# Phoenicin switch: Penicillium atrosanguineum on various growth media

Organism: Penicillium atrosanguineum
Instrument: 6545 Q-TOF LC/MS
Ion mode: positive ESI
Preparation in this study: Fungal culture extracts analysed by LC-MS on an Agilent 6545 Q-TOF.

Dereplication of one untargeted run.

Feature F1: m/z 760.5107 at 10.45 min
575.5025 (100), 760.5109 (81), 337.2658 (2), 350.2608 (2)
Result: phosphatidylserine; PS 34:2; C40H74NO10P; [M+H]+.
Assigned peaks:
- 575.5025 C37H67O4+
- 760.5109 C40H75NO10P+ (precursor)

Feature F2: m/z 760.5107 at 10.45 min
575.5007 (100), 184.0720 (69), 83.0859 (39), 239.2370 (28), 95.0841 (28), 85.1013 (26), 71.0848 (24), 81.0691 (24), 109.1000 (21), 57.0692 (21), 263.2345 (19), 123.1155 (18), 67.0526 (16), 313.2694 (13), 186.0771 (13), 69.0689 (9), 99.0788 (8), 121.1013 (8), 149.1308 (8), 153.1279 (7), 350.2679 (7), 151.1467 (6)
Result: Lipid: PS 34:2 (C40H74NO10P, [M+H]+).
Assigned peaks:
- 57.0692 C4H9+
- 69.0689 C5H9+
- 71.0848 C5H11+
- 81.0691 C6H9+
- 83.0859 C6H11+
- 85.1013 C6H13+
- 109.1000 C8H13+
- 121.1013 C9H13+
- 153.1279 C10H17O+
- 239.2370 C16H31O+
- 350.2679 C21H36NO3+
- 575.5007 C37H67O4+

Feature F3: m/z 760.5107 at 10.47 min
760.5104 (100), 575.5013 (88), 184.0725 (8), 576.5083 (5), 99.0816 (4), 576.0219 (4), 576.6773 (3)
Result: phosphatidylserine; PS 34:2; C40H74NO10P; [M+H]+.
Assigned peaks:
- 575.5013 C37H67O4+
- 576.5083 C33H71NO4P+
- 760.5104 C40H75NO10P+ (precursor)

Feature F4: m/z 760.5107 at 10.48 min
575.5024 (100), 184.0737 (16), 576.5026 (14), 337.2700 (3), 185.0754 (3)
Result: Fragments are those of a phosphatidylserine. Mass fits PS 34:2, C40H74NO10P, as [M+H]+. Only the total of carbons and double bonds is known.
Assigned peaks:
- 575.5024 C37H67O4+

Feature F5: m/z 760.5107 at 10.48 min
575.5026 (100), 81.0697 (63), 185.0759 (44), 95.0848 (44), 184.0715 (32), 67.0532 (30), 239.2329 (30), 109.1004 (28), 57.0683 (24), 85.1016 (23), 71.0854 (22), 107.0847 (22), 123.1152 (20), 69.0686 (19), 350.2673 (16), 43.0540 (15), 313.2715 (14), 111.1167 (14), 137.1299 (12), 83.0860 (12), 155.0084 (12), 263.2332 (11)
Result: Level 3: PS 34:2 | C40H74NO10P | [M+H]+.
Assigned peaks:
- 43.0540 C3H7+
- 67.0532 C5H7+
- 71.0854 C5H11+
- 81.0697 C6H9+
- 83.0860 C6H11+
- 85.1016 C6H13+
- 95.0848 C7H11+
- 107.0847 C8H11+
- 109.1004 C8H13+
- 111.1167 C8H15+
- 350.2673 C21H36NO3+
- 575.5026 C37H67O4+

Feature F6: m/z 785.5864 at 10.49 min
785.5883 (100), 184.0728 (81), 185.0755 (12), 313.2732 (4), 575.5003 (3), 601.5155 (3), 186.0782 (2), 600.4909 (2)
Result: Unassigned.

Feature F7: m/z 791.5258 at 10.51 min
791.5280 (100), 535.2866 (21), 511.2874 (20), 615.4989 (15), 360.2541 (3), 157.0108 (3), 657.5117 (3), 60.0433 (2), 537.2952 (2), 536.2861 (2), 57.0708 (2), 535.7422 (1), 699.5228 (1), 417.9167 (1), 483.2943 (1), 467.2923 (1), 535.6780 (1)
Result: No confident match or formula.

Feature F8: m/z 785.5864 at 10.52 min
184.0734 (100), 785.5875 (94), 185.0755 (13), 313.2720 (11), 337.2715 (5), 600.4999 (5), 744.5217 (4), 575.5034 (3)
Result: Not annotated.

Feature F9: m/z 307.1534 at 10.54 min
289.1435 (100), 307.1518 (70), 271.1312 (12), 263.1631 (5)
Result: Ion C17H23O5+, likely [M+H]+ of C17H22O5; structure open.
Possible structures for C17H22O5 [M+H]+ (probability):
- 5-Oxolasiodiplodin, COc1cc(O)cc2c1C(=O)OC(C)CC(=O)CCCCC2, p=0.10
- none of these, p=0.90
Assigned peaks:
- 263.1631 C16H23O3+
- 271.1312 C17H19O3+
- 289.1435 C17H21O4+
- 307.1518 C17H23O5+ (precursor)

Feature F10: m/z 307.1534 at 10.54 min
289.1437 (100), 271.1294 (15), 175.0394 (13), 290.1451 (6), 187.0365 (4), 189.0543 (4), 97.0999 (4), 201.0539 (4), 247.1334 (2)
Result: Ion C17H23O5+, likely [M+H]+ of C17H22O5; structure open.
Assigned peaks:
- 175.0394 C10H7O3+
- 289.1437 C17H21O4+

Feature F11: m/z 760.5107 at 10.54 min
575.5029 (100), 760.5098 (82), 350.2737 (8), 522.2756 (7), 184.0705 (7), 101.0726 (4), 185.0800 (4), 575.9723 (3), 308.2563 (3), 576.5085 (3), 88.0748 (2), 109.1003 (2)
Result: Fragments are those of a phosphatidylserine. Mass fits PS 34:2, C40H74NO10P, as [M+H]+.
Assigned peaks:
- 575.5029 C37H67O4+
- 760.5098 C40H75NO10P+ (precursor)

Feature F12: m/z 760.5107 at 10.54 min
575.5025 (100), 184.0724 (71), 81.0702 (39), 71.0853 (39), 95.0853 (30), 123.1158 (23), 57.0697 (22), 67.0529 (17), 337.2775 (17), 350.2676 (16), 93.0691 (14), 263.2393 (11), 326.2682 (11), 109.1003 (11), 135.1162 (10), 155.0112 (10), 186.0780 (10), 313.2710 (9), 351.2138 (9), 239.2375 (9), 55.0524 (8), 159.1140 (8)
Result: Lipid: PS 34:2 (C40H74NO10P, [M+H]+). Only the total of carbons and double bonds is known.
Assigned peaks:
- 57.0697 C4H9+
- 71.0853 C5H11+
- 81.0702 C6H9+
- 93.0691 C7H9+
- 95.0853 C7H11+
- 109.1003 C8H13+
- 123.1158 C9H15+
- 135.1162 C10H15+
- 239.2375 C16H31O+
- 326.2682 C19H36NO3+
- 350.2676 C21H36NO3+
- 575.5025 C37H67O4+

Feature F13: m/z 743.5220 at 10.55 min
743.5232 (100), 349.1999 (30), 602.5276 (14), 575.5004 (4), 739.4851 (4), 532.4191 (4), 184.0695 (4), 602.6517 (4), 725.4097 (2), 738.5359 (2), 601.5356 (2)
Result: Unassigned.

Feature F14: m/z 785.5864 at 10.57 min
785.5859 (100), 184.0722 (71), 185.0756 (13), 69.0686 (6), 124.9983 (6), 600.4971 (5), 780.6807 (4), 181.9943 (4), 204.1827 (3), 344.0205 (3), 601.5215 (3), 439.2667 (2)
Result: No annotation.

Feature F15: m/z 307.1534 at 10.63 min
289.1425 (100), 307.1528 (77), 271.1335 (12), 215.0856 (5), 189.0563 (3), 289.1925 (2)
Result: Ion C17H23O5+, likely [M+H]+ of C17H22O5; structure open.
Assigned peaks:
- 271.1335 C17H19O3+
- 289.1425 C17H21O4+
- 307.1528 C17H23O5+ (precursor)

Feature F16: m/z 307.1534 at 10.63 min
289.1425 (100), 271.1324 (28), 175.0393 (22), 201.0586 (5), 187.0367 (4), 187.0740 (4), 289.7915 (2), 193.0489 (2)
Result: Ion C17H23O5+, likely [M+H]+ of C17H22O5; structure open.
Assigned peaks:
- 175.0393 C10H7O3+
- 271.1324 C17H19O3+
- 289.1425 C17H21O4+

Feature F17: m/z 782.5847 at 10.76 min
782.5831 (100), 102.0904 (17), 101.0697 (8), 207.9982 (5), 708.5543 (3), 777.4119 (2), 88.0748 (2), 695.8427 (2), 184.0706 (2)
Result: No confident match or formula.

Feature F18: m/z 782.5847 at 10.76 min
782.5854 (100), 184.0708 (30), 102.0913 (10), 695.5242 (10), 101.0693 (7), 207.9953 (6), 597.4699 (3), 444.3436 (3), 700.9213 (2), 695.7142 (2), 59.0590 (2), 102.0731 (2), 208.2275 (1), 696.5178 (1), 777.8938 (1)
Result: Unknown.

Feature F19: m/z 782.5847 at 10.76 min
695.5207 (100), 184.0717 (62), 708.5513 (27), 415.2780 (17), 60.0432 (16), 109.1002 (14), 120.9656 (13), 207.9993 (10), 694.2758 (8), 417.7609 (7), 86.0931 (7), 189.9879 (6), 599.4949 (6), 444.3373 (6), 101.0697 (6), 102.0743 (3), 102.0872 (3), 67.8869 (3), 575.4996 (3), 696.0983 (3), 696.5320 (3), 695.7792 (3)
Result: Unknown.

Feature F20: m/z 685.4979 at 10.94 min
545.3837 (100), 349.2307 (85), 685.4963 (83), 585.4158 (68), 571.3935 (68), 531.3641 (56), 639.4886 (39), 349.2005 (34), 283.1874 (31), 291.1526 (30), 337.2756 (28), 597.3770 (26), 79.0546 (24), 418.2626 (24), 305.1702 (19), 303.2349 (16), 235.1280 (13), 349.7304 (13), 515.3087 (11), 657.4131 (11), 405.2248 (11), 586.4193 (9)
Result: Unknown.

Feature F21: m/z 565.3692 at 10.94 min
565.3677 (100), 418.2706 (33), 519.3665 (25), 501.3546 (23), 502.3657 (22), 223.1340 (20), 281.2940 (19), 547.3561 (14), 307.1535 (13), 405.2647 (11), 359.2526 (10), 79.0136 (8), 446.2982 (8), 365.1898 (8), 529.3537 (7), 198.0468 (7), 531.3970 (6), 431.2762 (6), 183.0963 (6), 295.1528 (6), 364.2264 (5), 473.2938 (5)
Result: Not annotated.

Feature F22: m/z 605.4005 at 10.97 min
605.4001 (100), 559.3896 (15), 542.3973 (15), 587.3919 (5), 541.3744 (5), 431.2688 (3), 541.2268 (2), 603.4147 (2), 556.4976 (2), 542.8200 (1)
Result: Unassigned.

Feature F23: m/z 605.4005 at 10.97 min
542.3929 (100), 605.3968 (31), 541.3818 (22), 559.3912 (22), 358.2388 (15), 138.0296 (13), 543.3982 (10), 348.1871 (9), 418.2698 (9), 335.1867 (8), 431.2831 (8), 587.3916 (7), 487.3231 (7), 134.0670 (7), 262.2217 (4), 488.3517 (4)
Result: No annotation.

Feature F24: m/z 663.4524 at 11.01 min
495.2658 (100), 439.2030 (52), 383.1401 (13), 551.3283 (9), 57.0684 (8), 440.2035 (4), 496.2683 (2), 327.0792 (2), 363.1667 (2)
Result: Unknown.

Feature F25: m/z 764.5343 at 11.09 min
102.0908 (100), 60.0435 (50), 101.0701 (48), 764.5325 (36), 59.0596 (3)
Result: No confident match or formula.
